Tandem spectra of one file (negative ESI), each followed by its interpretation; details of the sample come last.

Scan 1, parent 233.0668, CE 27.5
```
101.0609,100.0 "C5H9O2-"
59.0138,40.1 "C2H3O2-"
112.9882,29.8 "C4HO4-"
87.0088,21.1 "C3H3O3-"
103.0038,16.4 "C3H3O4-"
105.0195,12.7 "C3H5O4-"
96.9697,6.7
233.0667,5.2 "precursor"
78.9590,4.7
130.9986,4.4 "C4H3O5-"
145.0088,3.3
96.9603,2.9
72.9931,2.4
102.0643,2.0
84.9932,1.8
188.9989,1.7
99.0091,1.5
149.0093,1.4
70.9993,1.0
71.0140,1.0
189.0557,1.0
```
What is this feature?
C9H13O7-; most likely C9H14O7 as [M-H]-. No structure assigned. (p = 0.98).

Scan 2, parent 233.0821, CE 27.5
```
233.0822,100.0 "precursor"
189.0922,17.3 "C12H13O2- loss of CO2"
83.0139,15.8 "C4H3O2-"
147.0817,13.6 "C10H11O- loss of C3H2O3"
107.0503,9.6 "C7H7O-"
217.0723,9.6
81.0346,8.7 "C5H5O-"
191.0714,7.9 "C11H11O3- loss of C2H2O"
149.0096,7.0
217.0508,6.2 "C12H9O4- loss of CH4"
187.0762,6.0 "C12H11O2- loss of CH2O2"
79.0553,5.6 "C6H7-"
145.0660,5.4 "C10H9O- loss of C3H4O3"
105.0712,5.3 "C8H9-"
149.0609,4.6 "C9H9O2- loss of C4H4O2"
59.0138,4.3 "C2H3O2-"
131.0504,4.0 "C9H7O-"
173.0607,3.9 "C11H9O2- loss of C2H4O2"
75.0087,2.2 "C2H3O3-"
190.0272,2.2 "C10H6O4-•"
218.0229,2.0
65.0032,1.8 "C4HO-"
85.0044,1.8
215.0713,1.7 "C13H11O3- loss of H2O"
96.9602,1.5
125.0245,1.4 "C6H5O3-"
81.0709,1.3 "C6H9-"
123.0817,1.3
129.0714,1.3 "C10H9-"
149.0218,1.2
171.0814,1.2 "C12H11O- loss of CH2O3"
61.9882,1.0
189.0558,1.0 "C11H9O3- loss of C2H4O"
190.9881,1.0
134.9933,0.9
67.0191,0.7 "C4H3O-"
```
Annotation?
Composition C13H13O4-; not identified further. (p = 1.00).

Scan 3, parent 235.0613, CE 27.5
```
176.0480,100.0 "C10H8O3-•"
191.0716,86.3 "C11H11O3- loss of CO2"
133.0297,69.8 "C8H5O2-"
147.0454,61.8 "C9H7O2- loss of C3H4O3"
220.0379,50.6 "C11H8O5-•"
175.0402,44.0 "C10H7O3- loss of C2H4O2"
160.0167,41.5
59.0138,36.9 "C2H3O2-"
235.0609,36.7 "precursor"
177.0195,28.6 "C9H5O4- loss of C3H6O"
148.0535,23.9 "C9H8O2-•"
132.0221,13.7
105.0344,11.3 "C7H5O-"
119.0505,10.7 "C8H7O-"
208.0771,6.1
136.0165,6.0
192.0429,4.6
121.0295,4.4 "C7H5O2-"
134.0373,4.0
161.0242,4.0 "C9H5O3- loss of C3H6O2"
207.0689,3.8
192.0746,3.6
149.0597,3.3
151.0401,3.3
153.0558,3.3
94.0301,3.2
103.0558,3.0
135.0452,3.0
193.0505,2.9
95.0505,2.8
162.0682,2.8
178.0272,2.7
191.0353,2.7
177.0514,2.6
221.0397,2.6
123.0451,2.5
```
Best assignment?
Composition C12H11O5-; not identified further. (p = 1.00).

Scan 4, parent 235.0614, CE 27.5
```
205.0143,100.0
220.0379,78.0 "C11H8O5-•"
235.0613,49.0 "precursor"
177.0194,22.0 "C9H5O4- loss of C3H6O"
191.0352,10.8 "C10H7O4- loss of C2H4O"
161.0246,10.2 "C9H5O3- loss of C3H6O2"
133.0297,9.5 "C8H5O2-"
117.0348,4.3 "C8H5O-"
206.0176,3.5
221.0412,2.7
190.0274,2.3
59.0138,1.9
176.0476,1.9
135.0090,1.7
147.0455,1.6
148.0532,1.3
```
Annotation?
Composition C12H11O5-; not identified further. (p = 1.00).

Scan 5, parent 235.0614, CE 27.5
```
176.0480,100.0 "C10H8O3-•"
191.0716,87.1 "C11H11O3- loss of CO2"
133.0297,66.3 "C8H5O2-"
147.0453,59.2 "C9H7O2- loss of C3H4O3"
220.0379,44.8 "C11H8O5-•"
160.0168,42.7
175.0403,35.3 "C10H7O3- loss of C2H4O2"
235.0614,33.9 "precursor"
119.0504,32.6 "C8H7O-"
177.0196,26.4 "C9H5O4- loss of C3H6O"
148.0531,24.5 "C9H8O2-•"
59.0139,19.9 "C2H3O2-"
163.0404,16.5 "C9H7O3- loss of C3H4O2"
132.0219,13.1
105.0347,9.7 "C7H5O-"
136.0168,7.2
192.0430,6.6
208.0768,6.1
161.0244,5.6 "C9H5O3- loss of C3H6O2"
163.0765,5.4 "C10H11O2- loss of C2O3"
207.0682,4.8
145.0295,4.5 "C9H5O2- loss of C3H6O3"
177.0517,4.2
151.0402,3.4
192.0775,3.0
162.0692,2.9
95.0505,2.7
121.0296,2.7
137.0244,2.6
153.0559,2.6
71.0139,2.3
117.0345,2.3
193.0504,2.3
178.0269,2.2
134.0364,2.0
135.0453,2.0
```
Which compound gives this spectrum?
Composition C12H11O5-; not identified further. (p = 1.00).

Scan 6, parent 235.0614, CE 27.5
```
220.0378,100.0 "C11H8O5-•"
203.0352,67.3 "C11H7O4- loss of CH4O"
235.0613,65.0 "precursor"
190.0273,44.3 "C10H6O4-•"
202.0273,19.4 "C11H6O4-•"
189.0195,11.6
191.0349,9.3 "C10H7O4- loss of C2H4O"
118.0426,6.8
162.0328,5.2
176.0115,5.0
59.0138,4.7 "C2H3O2-"
161.0241,4.7 "C9H5O3- loss of C3H6O2"
219.0301,4.4 "C11H7O5- loss of CH4"
201.0195,4.2
221.0411,3.9
222.0167,3.9
132.0219,2.3
134.0378,2.2
204.0385,2.1
147.0453,1.9
177.0193,1.9
174.0319,1.7
205.0129,1.4
175.0396,1.2
176.0487,1.2
192.0420,1.0
```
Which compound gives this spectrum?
Composition C12H11O5-; not identified further. (p = 1.00).

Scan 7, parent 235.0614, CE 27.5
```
235.0613,100.0 "precursor"
162.0325,70.9 "C9H6O3-•"
220.0380,54.3 "C11H8O5-•"
163.0403,30.4 "C9H7O3- loss of C3H4O2"
177.0195,11.4 "C9H5O4- loss of C3H6O"
134.0376,8.0 "C8H6O2-•"
178.0277,7.3 "C9H6O4-•"
191.0351,6.6 "C10H7O4- loss of C2H4O"
190.0273,6.4
59.0139,6.3 "C2H3O2-"
176.0480,6.1
192.0435,5.4
93.0346,4.9 "C6H5O-"
161.0246,3.7 "C9H5O3- loss of C3H6O2"
205.0506,3.2 "C11H9O4- loss of CH2O"
217.0502,2.9 "C12H9O4- loss of H2O"
121.0296,2.2
133.0300,1.9
202.0272,1.9
137.0245,1.8
135.0453,1.7
191.0719,1.7
207.0668,1.7
221.0420,1.6
175.0400,1.5
233.0461,1.5
150.0324,1.4
106.0425,1.3
94.0298,1.2
108.0214,1.2
120.0217,1.2
149.0248,1.0
219.0304,1.0
146.0377,0.9
119.0138,0.8
147.0462,0.8
```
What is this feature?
Composition C12H11O5-; not identified further. (p = 1.00).

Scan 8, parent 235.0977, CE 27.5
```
235.0975,100.0 "precursor"
191.1078,29.8 "C12H15O2- loss of CO2"
123.0453,16.6 "C7H7O2-"
193.0870,9.7 "C11H13O3- loss of C2H2O"
81.0346,7.7 "C5H5O-"
149.0972,7.6 "C10H13O- loss of C3H2O3"
166.0271,7.1 "C8H6O4-•"
83.0139,6.6 "C4H3O2-"
192.0429,4.8 "C10H8O4-•"
109.0660,4.2 "C7H9O-"
191.0348,3.5 "C10H7O4- loss of C3H8"
57.0345,3.0 "C3H5O-"
133.0661,3.0 "C9H9O-"
219.0664,2.8 "C12H11O4- loss of CH4"
151.0038,2.6
180.0428,2.6
151.0767,2.5 "C9H11O2- loss of C4H4O2"
164.0479,2.4
179.0348,2.4 "C9H7O4- loss of C4H8"
107.0866,1.9 "C8H11-"
59.0138,1.7 "C2H3O2-"
147.0821,1.4 "C10H11O- loss of C3H4O3"
176.0845,1.4
192.1118,1.2
65.0032,1.1
125.0973,1.1
175.0766,1.1
138.0321,1.0
176.0117,0.9
83.0502,0.8
124.0168,0.8
177.0190,0.8
92.9284,0.7
122.0373,0.7
137.0247,0.7
95.0501,0.6
```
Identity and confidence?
Composition C13H15O4-; not identified further. (p = 1.00).

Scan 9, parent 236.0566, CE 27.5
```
120.0457,100.0 "C7H6NO-"
192.0667,38.1 "C10H10NO3- loss of CO2"
236.0561,30.2 "precursor"
115.0038,27.6 "C4H3O4-"
121.0296,27.0 "C7H5O2-"
208.0771,15.3
71.0140,15.0 "C3H3O2-"
174.0562,13.8 "C10H8NO2- loss of CH2O3"
148.0771,10.7 "C9H10NO- loss of C2O4"
132.0457,9.0 "C8H6NO-"
92.0509,7.9 "C6H6N-"
148.0403,7.3 "C8H6NO2- loss of C3H4O3"
207.0693,7.1
59.0137,5.4 "C2H3O2-"
105.0193,4.2 "C3H5O4-"
218.0454,3.8
194.0613,3.5
206.0611,2.6
133.0294,2.2
234.0572,2.0
130.0662,1.9
78.9591,1.6
134.0368,1.4
146.0611,1.4
119.0508,1.3
84.0342,1.2
142.0927,1.2
164.9739,1.2
90.9332,1.1
```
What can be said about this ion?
Composition C11H10NO5-; not identified further. Likely class: Carboxylic acids and derivatives. (p = 1.00).

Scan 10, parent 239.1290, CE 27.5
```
195.1391,100.0 "C12H19O2- loss of CO2"
223.0280,4.9
196.1426,3.4
59.0139,3.2
239.1291,3.2 "precursor"
177.1286,2.0
```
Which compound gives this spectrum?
C13H19O4-; most likely C13H20O4 as [M-H]-. No structure assigned. (p = 0.98).

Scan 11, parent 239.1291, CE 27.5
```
195.1391,100.0 "C12H19O2- loss of CO2"
239.1290,10.0 "precursor"
223.0291,5.0
196.1426,3.6
177.1285,3.3
59.0140,3.2
96.9601,1.4
```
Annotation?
C13H19O4-; most likely C13H20O4 as [M-H]-. No structure assigned. (p = 0.98).

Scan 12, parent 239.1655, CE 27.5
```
239.1653,100.0 "precursor"
113.0973,41.8 "C7H13O-"
195.1388,37.3 "C12H19O2- loss of C2H4O"
223.0286,24.7
195.1759,15.5 "C13H23O- loss of CO2"
154.0641,13.8 "C8H10O3-•"
57.0344,12.9 "C3H5O-"
59.0138,10.0 "C2H3O2-"
96.9599,7.9
221.1543,6.0 "C14H21O2- loss of H2O"
139.0402,5.5 "C7H7O3-"
101.0610,5.2 "C5H9O2-"
182.0586,5.2
156.9042,4.2
157.1237,4.0 "C9H17O2- loss of C5H6O"
125.0611,3.8 "C7H9O2-"
139.1138,3.5 "C9H15O-"
147.0089,3.5
61.9885,3.4
116.9281,3.3
167.1444,3.3 "C11H19O- loss of C3H4O2"
72.9929,3.1 "C2HO3-"
52.9632,2.6
```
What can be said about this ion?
C14H23O3-; most likely C14H24O3 as [M-H]-. No structure assigned. (p = 0.95).

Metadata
Species named by the depositors: Clematis chinensis
Instrument: Q Exactive
Data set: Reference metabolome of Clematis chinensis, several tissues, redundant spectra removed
